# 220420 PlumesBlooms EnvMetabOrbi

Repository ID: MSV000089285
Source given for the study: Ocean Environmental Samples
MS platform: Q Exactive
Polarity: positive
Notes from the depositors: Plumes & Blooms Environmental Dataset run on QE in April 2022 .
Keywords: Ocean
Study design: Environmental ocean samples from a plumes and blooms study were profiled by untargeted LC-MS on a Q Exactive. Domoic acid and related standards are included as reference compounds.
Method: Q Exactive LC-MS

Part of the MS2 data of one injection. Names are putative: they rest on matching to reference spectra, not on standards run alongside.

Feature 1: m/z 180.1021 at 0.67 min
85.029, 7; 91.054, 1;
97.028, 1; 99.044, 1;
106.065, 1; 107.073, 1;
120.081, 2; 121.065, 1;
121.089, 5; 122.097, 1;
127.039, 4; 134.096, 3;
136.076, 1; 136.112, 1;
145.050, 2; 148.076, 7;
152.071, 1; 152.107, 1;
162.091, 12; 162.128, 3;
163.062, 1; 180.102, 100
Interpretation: Formula only (level 4): C10H13NO2, [M+H]+.
Peak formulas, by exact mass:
- 85.029 C4H5O2+ loss of C6H9N
- 91.054 C7H7+ loss of C3H7NO2
- 97.028 C5H5O2+ loss of C5H9N
- 99.044 C5H7O2+ loss of C5H7N
- 106.065 C7H8N+ loss of C3H6O2
- 120.081 C8H10N+ loss of C2H4O2
- 121.065 C8H9O+ loss of C2H5NO
- 121.089 C8H11N+•
- 122.097 C8H12N+ loss of C2H2O2
- 134.096 C9H12N+ loss of CH2O2
- 136.076 C8H10NO+ loss of C2H4O
- 136.112 C9H14N+ loss of CO2
- 148.076 C9H10NO+ loss of CH4O
- 152.071 C8H10NO2+ loss of C2H4
- 152.107 C9H14NO+ loss of CO
- 162.091 C10H12NO+ loss of H2O
- 180.102 C10H14NO2+ (precursor)

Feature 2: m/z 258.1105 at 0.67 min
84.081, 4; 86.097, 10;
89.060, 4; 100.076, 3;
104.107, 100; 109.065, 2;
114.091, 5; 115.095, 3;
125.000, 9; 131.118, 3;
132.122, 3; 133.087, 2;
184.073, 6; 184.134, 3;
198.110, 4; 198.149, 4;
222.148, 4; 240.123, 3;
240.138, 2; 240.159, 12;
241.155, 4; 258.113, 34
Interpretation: Ion formula C8H21NO6P+; adduct and structure open. Confidence 1.00.
Peak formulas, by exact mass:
- 86.097 C5H12N+
- 104.107 C5H14NO+
- 114.091 C6H12NO+
- 125.000 C2H6O4P+
- 184.073 C5H15NO4P+ loss of C3H6O2
- 258.113 C8H21NO6P+ (precursor)

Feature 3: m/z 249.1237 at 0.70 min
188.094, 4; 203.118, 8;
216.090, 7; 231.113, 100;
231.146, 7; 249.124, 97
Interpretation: Ion C13H17N2O3+, likely [M+H]+ of C13H16N2O3; structure open. Confidence 0.91.
Peak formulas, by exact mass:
- 203.118 C12H15N2O+ loss of CH2O2
- 231.113 C13H15N2O2+ loss of H2O
- 249.124 C13H17N2O3+ (precursor)
Structure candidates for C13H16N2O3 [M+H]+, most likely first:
- Cc1c(N)c(O)c2c(C)c3n(c2c1O)CCC3O 0.05
- Cc1c(CO)c2c(n1C)C(=O)C=C(N(C)C)C2=O 0.05
- CC1=C(N2CC2)C(=O)C(CCO)=C(N2CC2)C1=O 0.03
- not listed 0.87

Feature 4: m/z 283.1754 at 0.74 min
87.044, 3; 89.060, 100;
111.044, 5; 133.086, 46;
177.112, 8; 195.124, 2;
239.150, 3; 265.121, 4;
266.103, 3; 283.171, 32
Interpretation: [M+H]+ of Hexaethylene glycol (C12H26O7); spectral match. OCCOCCOCCOCCOCCOCCO. (Organic oxygen compounds > Organooxygen compounds).
Peak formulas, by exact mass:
- 87.044 C4H7O2+
- 89.060 C4H9O2+ (piece *CCOCCO)
- 133.086 C6H13O3+ (piece *CCOCCOCCO)
- 177.112 C8H17O4+ (piece *CCOCCOCCOCCO)

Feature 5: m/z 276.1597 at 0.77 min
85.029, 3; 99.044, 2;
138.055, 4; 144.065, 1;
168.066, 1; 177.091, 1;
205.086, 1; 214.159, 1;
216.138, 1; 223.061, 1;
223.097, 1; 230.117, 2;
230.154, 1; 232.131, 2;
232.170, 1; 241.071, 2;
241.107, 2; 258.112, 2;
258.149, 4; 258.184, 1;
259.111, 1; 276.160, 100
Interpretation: Ion formula C16H22NO3+; adduct and structure open. Confidence 0.91.
Peak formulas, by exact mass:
- 85.029 C4H5O2+
- 99.044 C5H7O2+
- 138.055 C7H8NO2+
- 144.065 C6H10NO3+
- 168.066 C8H10NO3+
- 177.091 C11H13O2+ loss of C5H9NO
- 205.086 C12H13O3+ loss of C4H9N
- 214.159 C15H20N+ loss of CH2O3
- 216.138 C14H18NO+ loss of C2H4O2
- 230.117 C14H16NO2+ loss of C2H6O
- 230.154 C15H20NO+ loss of CH2O2
- 232.170 C15H22NO+ loss of CO2
- 258.149 C16H20NO2+ loss of H2O
- 276.160 C16H22NO3+ (precursor)
